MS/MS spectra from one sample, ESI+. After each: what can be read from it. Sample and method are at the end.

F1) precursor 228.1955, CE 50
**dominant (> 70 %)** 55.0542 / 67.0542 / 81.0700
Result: Ion formula C13H26NO2+; adduct and structure open. (p = 1.00). Observed at 5.2 min.
Annotated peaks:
  81.0700 C6H9+
  67.0542 C5H7+
  55.0542 C4H7+

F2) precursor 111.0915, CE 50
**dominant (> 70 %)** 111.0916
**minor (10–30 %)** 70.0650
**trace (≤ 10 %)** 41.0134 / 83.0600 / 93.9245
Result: Ion formula C6H11N2+; adduct and structure open. (p = 0.99). Observed at 5.2 min.
Annotated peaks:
  111.0916 precursor
  83.0600 C4H7N2+ loss of C2H4
  70.0650 C4H8N+ loss of C2H3N

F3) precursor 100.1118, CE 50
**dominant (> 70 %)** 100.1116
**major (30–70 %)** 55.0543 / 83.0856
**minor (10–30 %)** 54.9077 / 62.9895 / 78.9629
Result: Ion formula C6H14N+; adduct and structure open. Likely class: Organonitrogen compounds. (p = 1.00). Observed at 5.1 min.
Annotated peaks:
  100.1116 precursor
  83.0856 C6H11+ loss of NH3
  55.0543 C4H7+ loss of C2H7N

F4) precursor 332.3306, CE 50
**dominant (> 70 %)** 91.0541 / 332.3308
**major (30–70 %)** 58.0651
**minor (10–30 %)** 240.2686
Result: Ion formula C23H42N+; adduct and structure open. Likely class: Benzene and substituted derivatives. (p = 1.00). Observed at 5.2 min.
Annotated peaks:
  332.3308 precursor
  240.2686 C16H34N+ loss of C7H8
  91.0541 C7H7+
  58.0651 C3H8N+

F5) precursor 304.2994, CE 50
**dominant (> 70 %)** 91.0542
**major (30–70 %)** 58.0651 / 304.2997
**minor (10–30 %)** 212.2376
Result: [M]+ of C21H38N: Benzododecinium, CCCCCCCCCCCC[N+](C)(C)Cc1ccccc1, or an isomer much like it. Likely class: Benzene and substituted derivatives. (p = 0.97). Observed at 5.1 min.
Annotated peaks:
  304.2997 precursor
  212.2376 C14H30N+ loss of C7H8
  91.0542 C7H7+
  58.0651 C3H8N+
Chance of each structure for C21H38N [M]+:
  0.97 Benzododecinium, CCCCCCCCCCCC[N+](C)(C)Cc1ccccc1
  0.03 something else

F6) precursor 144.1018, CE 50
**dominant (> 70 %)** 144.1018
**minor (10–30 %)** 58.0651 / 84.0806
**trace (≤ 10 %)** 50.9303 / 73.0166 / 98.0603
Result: Ion formula C7H14NO2+; adduct and structure open. (p = 1.00). Observed at 5.2 min.
Annotated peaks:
  144.1018 precursor
  98.0603 C5H8NO+ loss of C2H6O
  84.0806 C5H10N+ loss of C2H4O2
  58.0651 C3H8N+ loss of C4H6O2
Chance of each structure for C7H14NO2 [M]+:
  0.12 methyl 1,1-dimethylazetidin-1-ium-2-carboxylate, COC(=O)C1CC[N+]1(C)C
  0.08 trimethyl-(2-oxooxolan-3-yl)azanium, C[N+](C)(C)C1CCOC1=O
  0.80 something else

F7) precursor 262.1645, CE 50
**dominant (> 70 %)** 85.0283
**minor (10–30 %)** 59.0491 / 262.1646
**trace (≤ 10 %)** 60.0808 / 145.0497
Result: Level 3: CAR 5:0;O | C12H23NO5 | [M+H]+. Observed at 5.1 min.
Annotated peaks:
  262.1646 precursor
  145.0497 C6H9O4+
  85.0283 C4H5O2+
  60.0808 C3H10N+
  59.0491 C3H7O+

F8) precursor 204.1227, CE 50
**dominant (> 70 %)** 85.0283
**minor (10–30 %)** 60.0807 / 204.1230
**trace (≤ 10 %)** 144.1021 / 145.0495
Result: Ion formula C9H18NO4+; adduct and structure open. Likely class: Carboxylic acids and derivatives. (p = 1.00). Observed at 5.1 min.
Annotated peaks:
  204.1230 precursor
  145.0495 C6H9O4+ loss of C3H9N
  85.0283 C4H5O2+
  60.0807 C3H10N+

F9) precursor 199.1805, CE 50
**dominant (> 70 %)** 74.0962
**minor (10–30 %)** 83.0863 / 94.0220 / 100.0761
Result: Likely formula C11H22N2O ([M+H]+, ion C11H23N2O+). Likely class: Organic carbonic acids and derivatives. (p = 0.94). Observed at 5.2 min.
Annotated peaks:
  100.0761 C5H10NO+ loss of C6H13N
  83.0863 C6H11+
  74.0962 C4H12N+
Chance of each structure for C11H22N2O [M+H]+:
  0.20 3-cyclohexyl-1,1-diethylurea, CCN(CC)C(=O)NC1CCCCC1
  0.80 something else

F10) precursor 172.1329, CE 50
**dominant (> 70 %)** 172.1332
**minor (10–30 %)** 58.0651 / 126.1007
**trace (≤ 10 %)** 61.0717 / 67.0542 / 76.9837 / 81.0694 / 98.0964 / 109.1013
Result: Ion formula C9H18NO2+; adduct and structure open. (p = 1.00). Observed at 5.2 min.
Annotated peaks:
  172.1332 precursor
  109.1013 C8H13+ loss of CH5NO2
  98.0964 C6H12N+ loss of C3H6O2
  81.0694 C6H9+ loss of C3H9NO2
  67.0542 C5H7+
  58.0651 C3H8N+

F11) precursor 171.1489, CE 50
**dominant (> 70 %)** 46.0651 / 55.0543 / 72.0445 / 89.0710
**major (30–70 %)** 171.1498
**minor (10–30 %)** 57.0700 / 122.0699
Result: C9H18N2O, seen as [M+H]+; assigned to 3-Cyclohexyl-1,1-dimethylurea, CN(C)C(=O)NC1CCCCC1. Likely class: Organic carbonic acids and derivatives. (p = 0.90). Observed at 5.1 min.
Annotated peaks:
  171.1498 precursor
  89.0710 C3H9N2O+ loss of C6H10
  72.0445 C3H6NO+ loss of C6H13N
  57.0700 C4H9+
  55.0543 C4H7+
  46.0651 C2H8N+
Chance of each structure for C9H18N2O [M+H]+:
  0.90 3-Cyclohexyl-1,1-dimethylurea, CN(C)C(=O)NC1CCCCC1
  0.10 something else

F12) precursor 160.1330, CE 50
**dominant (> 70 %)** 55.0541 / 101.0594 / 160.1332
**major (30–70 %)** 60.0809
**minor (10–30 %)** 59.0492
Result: Ion formula C8H18NO2+; adduct and structure open. (p = 1.00). Observed at 5.2 min.
Annotated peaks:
  160.1332 precursor
  101.0594 C5H9O2+ loss of C3H9N
  60.0809 C3H10N+
  59.0492 C3H7O+
  55.0541 C4H7+

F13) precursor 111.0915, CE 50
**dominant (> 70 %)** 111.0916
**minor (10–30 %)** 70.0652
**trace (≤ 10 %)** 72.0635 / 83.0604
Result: Ion formula C6H11N2+; adduct and structure open. (p = 1.00). Observed at 5.1 min.
Annotated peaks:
  111.0916 precursor
  83.0604 C4H7N2+ loss of C2H4
  70.0652 C4H8N+ loss of C2H3N

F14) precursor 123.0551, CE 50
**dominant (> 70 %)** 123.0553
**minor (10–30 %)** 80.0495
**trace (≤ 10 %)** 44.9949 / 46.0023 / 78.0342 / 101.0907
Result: Likely formula C6H6N2O ([M+H]+, ion C6H7N2O+). (p = 0.90). Observed at 5.1 min.
Annotated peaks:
  123.0553 precursor
  80.0495 C5H6N+ loss of HNCO
  78.0342 C5H4N+ loss of CH3NO
Chance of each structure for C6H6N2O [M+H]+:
  0.37 Nicotinamide, NC(=O)c1cccnc1
  0.07 Isonicotinamide, NC(=O)c1ccncc1
  0.56 something else

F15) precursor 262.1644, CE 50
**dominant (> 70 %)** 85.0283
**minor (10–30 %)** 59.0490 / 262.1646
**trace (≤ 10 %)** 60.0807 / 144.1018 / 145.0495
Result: acylcarnitine; CAR 5:0;O; C12H23NO5; [M+H]+. Only the carbons, unsaturation and extra oxygens of the chain are known. Observed at 5.2 min.
Annotated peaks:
  262.1646 precursor
  145.0495 C6H9O4+
  85.0283 C4H5O2+
  60.0807 C3H10N+
  59.0490 C3H7O+

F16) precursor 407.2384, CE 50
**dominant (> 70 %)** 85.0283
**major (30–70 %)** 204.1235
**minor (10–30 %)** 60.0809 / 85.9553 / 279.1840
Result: Ion formula C18H35N2O8+; adduct and structure open. (p = 1.00). Observed at 5.0 min.
Annotated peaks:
  204.1235 C9H18NO4+
  85.0283 C4H5O2+
  60.0809 C3H10N+

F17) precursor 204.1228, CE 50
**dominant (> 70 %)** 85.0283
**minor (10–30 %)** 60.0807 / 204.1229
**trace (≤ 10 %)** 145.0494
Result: [M+H]+, C9H17NO4, C(C(=O)[O-])C(C[N+](C)(C)C)OC(C)=O, Acetylcarnitine [level 2] Regioisomers cannot be ruled out by MS2. (Fatty Acyls). Observed at 5.2 min.
Annotated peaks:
  204.1229 precursor
  145.0494 C6H9O4+ loss of C3H9N
  85.0283 C4H5O2+ acylcarnitine marker
  60.0807 C3H10N+ protonated trimethylamine

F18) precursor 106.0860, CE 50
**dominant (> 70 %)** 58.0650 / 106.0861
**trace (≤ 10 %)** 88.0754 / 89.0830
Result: Likely formula C4H11NO2 ([M+H]+, ion C4H12NO2+). (p = 0.92). Observed at 5.1 min.
Annotated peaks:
  106.0861 precursor
  88.0754 C4H10NO+ loss of H2O
  58.0650 C3H8N+ loss of CH4O2
Chance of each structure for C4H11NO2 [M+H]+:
  0.49 2-hydroxy-N,N-dimethylethanamine oxide, C[N+](C)([O-])CCO
  0.51 something else

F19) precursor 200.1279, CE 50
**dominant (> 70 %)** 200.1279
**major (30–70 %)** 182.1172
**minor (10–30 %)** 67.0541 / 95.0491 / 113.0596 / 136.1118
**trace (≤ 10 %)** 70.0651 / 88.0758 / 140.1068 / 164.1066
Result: Likely formula C10H17NO3 ([M+H]+, ion C10H18NO3+). (p = 0.98). Observed at 5.2 min.
Annotated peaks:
  200.1279 precursor
  182.1172 C10H16NO2+ loss of H2O
  164.1066 C10H14NO+ loss of 2 H2O
  140.1068 C8H14NO+ loss of C2H4O2
  136.1118 C9H14N+ loss of CH2O2 + H2O
  113.0596 C6H9O2+ loss of C4H9NO
  95.0491 C6H7O+
  88.0758 C4H10NO+
  70.0651 C4H8N+
  67.0541 C5H7+

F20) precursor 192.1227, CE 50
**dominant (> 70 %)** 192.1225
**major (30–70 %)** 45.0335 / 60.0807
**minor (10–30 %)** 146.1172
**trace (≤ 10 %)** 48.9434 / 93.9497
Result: Ion formula C8H18NO4+; adduct and structure open. (p = 0.98). Observed at 5.1 min.
Annotated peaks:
  192.1225 precursor
  146.1172 C7H16NO2+ loss of CH2O2
  60.0807 C3H10N+
  45.0335 C2H5O+

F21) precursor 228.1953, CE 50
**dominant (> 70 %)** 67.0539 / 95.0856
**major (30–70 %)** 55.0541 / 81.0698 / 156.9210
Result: Ion formula C13H26NO2+; adduct and structure open. (p = 1.00). Observed at 5.1 min.
Annotated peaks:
  95.0856 C7H11+
  81.0698 C6H9+
  67.0539 C5H7+
  55.0541 C4H7+

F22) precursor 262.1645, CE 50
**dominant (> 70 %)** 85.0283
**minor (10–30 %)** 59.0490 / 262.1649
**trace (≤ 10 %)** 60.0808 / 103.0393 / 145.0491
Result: Fragments are those of a acylcarnitine. Mass fits CAR 5:0;O, C12H23NO5, as [M+H]+. The places of the oxygens and of any double bond are not determined. Observed at 5.1 min.
Annotated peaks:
  262.1649 precursor
  145.0491 C6H9O4+
  85.0283 C4H5O2+
  60.0808 C3H10N+
  59.0490 C3H7O+

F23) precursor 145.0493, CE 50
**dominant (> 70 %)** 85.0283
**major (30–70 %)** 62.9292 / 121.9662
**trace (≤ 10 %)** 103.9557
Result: Ion formula C6H9O4+; adduct and structure open. (p = 0.99). Observed at 5.1 min.
Annotated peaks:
  85.0283 C4H5O2+ loss of C2H4O2

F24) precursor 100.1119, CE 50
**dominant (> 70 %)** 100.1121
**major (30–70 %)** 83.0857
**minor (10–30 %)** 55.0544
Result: Ion formula C6H14N+; adduct and structure open. (p = 1.00). Observed at 5.2 min.
Annotated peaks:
  100.1121 precursor
  83.0857 C6H11+ loss of NH3
  55.0544 C4H7+ loss of C2H7N

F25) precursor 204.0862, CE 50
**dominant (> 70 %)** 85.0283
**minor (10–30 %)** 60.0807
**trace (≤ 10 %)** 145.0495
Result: Ion formula C8H14NO5+; adduct and structure open. (p = 0.92). Observed at 5.1 min.
Annotated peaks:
  145.0495 C6H9O4+ loss of C2H5NO
  85.0283 C4H5O2+
  60.0807 C3H10N+

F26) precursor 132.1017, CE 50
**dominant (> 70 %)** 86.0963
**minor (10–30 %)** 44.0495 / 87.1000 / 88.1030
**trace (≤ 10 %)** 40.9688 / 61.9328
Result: Likely formula C6H13NO2 ([M+H]+, ion C6H14NO2+). Likely class: Carboxylic acids and derivatives. (p = 0.98). Observed at 5.1 min.
Annotated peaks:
  86.0963 C5H12N+ loss of CH2O2
  44.0495 C2H6N+ loss of C4H8O2
Chance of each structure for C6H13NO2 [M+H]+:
  0.36 Leucine, CC(C)CC(N)C(=O)O
  0.04 Isoleucine, CCC(C)C(N)C(=O)O
  0.60 something else

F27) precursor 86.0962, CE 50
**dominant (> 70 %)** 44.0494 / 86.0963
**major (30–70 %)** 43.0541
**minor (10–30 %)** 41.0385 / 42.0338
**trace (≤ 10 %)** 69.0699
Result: Ion formula C5H12N+; adduct and structure open. Possibly formed in the source. (p = 1.00). Observed at 5.2 min.
Annotated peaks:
  86.0963 precursor
  69.0699 C5H9+ loss of NH3
  44.0494 C2H6N+ loss of C3H6
  43.0541 C3H7+ loss of C2H5N
  42.0338 C2H4N+ loss of C3H8
  41.0385 C3H5+ loss of C2H7N

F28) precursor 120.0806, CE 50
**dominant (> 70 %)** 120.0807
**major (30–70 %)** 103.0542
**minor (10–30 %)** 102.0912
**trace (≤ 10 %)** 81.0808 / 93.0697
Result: Ion formula C8H10N+; adduct and structure open. Possibly formed in the source. (p = 0.99). Observed at 5.1 min.
Annotated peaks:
  120.0807 precursor
  103.0542 C8H7+ loss of NH3
  93.0697 C7H9+ loss of HCN

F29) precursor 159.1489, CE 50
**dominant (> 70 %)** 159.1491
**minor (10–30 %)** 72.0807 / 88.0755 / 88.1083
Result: Likely formula C8H18N2O ([M+H]+, ion C8H19N2O+). (p = 0.90). Observed at 5.2 min.
Annotated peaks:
  159.1491 precursor
  88.0755 C4H10NO+ loss of C4H9N
  72.0807 C4H10N+ loss of C4H9NO

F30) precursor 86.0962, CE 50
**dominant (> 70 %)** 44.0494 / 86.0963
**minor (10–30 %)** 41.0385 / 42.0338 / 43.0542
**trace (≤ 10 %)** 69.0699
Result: Ion formula C5H12N+; adduct and structure open. Possibly formed in the source. (p = 1.00). Observed at 5.1 min.
Annotated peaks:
  86.0963 precursor
  44.0494 C2H6N+ loss of C3H6
  43.0542 C3H7+ loss of C2H5N
  42.0338 C2H4N+ loss of C3H8
  41.0385 C3H5+ loss of C2H7N

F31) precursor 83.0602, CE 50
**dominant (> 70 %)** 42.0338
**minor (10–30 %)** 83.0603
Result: Ion formula C4H7N2+; adduct and structure open. (p = 1.00). Observed at 5.1 min.
Annotated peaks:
  83.0603 precursor
  42.0338 C2H4N+ loss of C2H3N

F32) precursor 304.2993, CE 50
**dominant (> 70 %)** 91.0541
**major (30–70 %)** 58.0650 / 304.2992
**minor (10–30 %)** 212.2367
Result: [M]+ of C21H38N: Benzododecinium, CCCCCCCCCCCC[N+](C)(C)Cc1ccccc1, or an isomer much like it. Likely class: Benzene and substituted derivatives. (p = 0.97). Observed at 5.2 min.
Annotated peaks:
  304.2992 precursor
  212.2367 C14H30N+ loss of C7H8
  91.0541 C7H7+
  58.0650 C3H8N+
Chance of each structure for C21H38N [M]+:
  0.97 Benzododecinium, CCCCCCCCCCCC[N+](C)(C)Cc1ccccc1
  0.03 something else

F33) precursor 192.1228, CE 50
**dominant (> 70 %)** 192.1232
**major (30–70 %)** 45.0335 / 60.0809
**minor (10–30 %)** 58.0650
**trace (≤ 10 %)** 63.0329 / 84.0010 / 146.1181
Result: Ion formula C8H18NO4+; adduct and structure open. (p = 1.00). Observed at 5.2 min.
Annotated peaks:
  192.1232 precursor
  146.1181 C7H16NO2+ loss of CH2O2
  60.0809 C3H10N+
  58.0650 C3H8N+
  45.0335 C2H5O+

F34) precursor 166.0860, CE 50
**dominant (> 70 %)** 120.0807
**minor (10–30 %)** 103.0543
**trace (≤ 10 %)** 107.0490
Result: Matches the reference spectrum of Phenylalanine. Formula C9H11NO2, ion [M+H]+, structure NC(Cc1ccccc1)C(=O)O. Observed at 5.1 min.
Annotated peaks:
  120.0807 C8H10N+ loss of CH2O2
  107.0490 C7H7O+ loss of C2H5NO
  103.0543 C8H7+ loss of CH5NO2

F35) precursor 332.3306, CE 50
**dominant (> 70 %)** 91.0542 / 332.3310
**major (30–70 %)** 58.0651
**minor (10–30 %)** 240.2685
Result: [M]+ of C23H42N: Benzyl-dimethyl-tetradecylammonium, CCCCCCCCCCCCCC[N+](C)(C)Cc1ccccc1, or an isomer much like it. Likely class: Benzene and substituted derivatives. (p = 0.97). Observed at 5.1 min.
Annotated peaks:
  332.3310 precursor
  240.2685 C16H34N+ loss of C7H8
  91.0542 C7H7+
  58.0651 C3H8N+
Chance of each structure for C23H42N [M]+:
  0.97 Benzyl-dimethyl-tetradecylammonium, CCCCCCCCCCCCCC[N+](C)(C)Cc1ccccc1
  0.03 something else

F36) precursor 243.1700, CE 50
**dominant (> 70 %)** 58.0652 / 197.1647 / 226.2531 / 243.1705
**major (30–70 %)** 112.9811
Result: Ion formula C12H23N2O3+; adduct and structure open. Likely class: Carboxylic acids and derivatives. (p = 0.92). Observed at 5.2 min.
Annotated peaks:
  243.1705 precursor
  197.1647 C11H21N2O+ loss of CH2O2
  58.0652 C3H8N+

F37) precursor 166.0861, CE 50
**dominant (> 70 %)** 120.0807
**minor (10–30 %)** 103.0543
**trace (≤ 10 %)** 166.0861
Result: C9H11NO2, seen as [M+H]+; assigned to Phenylalanine, NC(Cc1ccccc1)C(=O)O. (p = 0.94). Observed at 5.2 min.
Annotated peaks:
  166.0861 precursor
  120.0807 C8H10N+ phenylalanine immonium
  103.0543 C8H7+ loss of CH5NO2
Chance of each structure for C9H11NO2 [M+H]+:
  0.94 Phenylalanine, NC(Cc1ccccc1)C(=O)O
  0.06 something else

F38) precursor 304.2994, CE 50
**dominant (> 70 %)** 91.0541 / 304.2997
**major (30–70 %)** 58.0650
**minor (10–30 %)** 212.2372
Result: Ion formula C21H38N+; adduct and structure open. Likely class: Benzene and substituted derivatives. (p = 1.00). Observed at 5.1 min.
Annotated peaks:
  304.2997 precursor
  212.2372 C14H30N+ loss of C7H8
  91.0541 C7H7+
  58.0650 C3H8N+

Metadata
Organism or sample type: Homo sapiens (uninfected)
MS platform: Thermo Orbitrap Exploris 240
Run details: material: red blood cells; time: 12 h; dose: 41 µM; health: uninfected; chromatography: HILIC; Atlantis Premier BEH Z-HILIC (100 x 2.1mm, 1.7um)
Title: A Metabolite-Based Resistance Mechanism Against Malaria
